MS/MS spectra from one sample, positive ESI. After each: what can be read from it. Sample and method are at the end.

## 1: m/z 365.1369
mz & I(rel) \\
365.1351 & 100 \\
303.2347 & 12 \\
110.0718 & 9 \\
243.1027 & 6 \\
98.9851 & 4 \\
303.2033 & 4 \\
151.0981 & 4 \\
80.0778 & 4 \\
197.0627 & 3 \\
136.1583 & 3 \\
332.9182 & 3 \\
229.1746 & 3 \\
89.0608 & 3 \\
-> Unassigned. Observed at 7.3 min.

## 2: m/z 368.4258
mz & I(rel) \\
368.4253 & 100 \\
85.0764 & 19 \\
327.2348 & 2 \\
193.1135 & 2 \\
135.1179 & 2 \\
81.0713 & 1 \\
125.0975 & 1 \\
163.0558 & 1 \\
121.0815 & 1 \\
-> Unknown. Observed at 7.3 min.

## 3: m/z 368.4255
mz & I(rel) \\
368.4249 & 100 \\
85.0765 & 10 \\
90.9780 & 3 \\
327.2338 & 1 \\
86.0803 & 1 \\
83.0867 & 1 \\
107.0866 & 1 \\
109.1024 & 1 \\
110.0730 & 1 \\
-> Unknown. Observed at 7.4 min.

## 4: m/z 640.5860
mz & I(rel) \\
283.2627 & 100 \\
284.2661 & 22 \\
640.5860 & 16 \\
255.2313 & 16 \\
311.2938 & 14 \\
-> Best ion formula, uncertain: C39H78NO5+. Observed at 7.5 min.
Assigned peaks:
m/z 640.5860 C39H78NO5+ (precursor)
m/z 311.2938 C20H39O2+
m/z 283.2627 C18H35O2+
m/z 255.2313 C16H31O2+

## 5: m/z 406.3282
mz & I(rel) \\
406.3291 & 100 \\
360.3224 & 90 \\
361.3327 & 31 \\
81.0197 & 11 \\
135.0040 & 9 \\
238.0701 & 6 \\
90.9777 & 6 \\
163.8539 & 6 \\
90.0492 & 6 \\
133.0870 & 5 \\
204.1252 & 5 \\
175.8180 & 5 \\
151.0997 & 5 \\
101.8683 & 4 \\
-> Unknown. Observed at 7.6 min.

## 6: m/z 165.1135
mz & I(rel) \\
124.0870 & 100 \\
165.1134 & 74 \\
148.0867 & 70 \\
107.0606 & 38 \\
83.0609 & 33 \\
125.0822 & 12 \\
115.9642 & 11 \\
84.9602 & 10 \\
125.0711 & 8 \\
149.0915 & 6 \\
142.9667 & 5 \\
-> Ion formula C8H13N4+; adduct and structure open. Observed at 7.8 min.
Assigned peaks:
m/z 165.1134 C8H13N4+ (precursor)
m/z 148.0867 C8H10N3+
m/z 125.0822 C5H9N4+
m/z 124.0870 C6H10N3+
m/z 107.0606 C6H7N2+
m/z 83.0609 C4H7N2+

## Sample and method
Source given for the study: environmental samples
Acquired on: Q Exactive
Preparation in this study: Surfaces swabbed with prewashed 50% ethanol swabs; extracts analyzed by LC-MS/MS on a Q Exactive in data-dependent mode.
Material: surface swab
Setting: roommates apartment
Extract: 50% ethanol swab
Study: MS Human Habitat Group 4
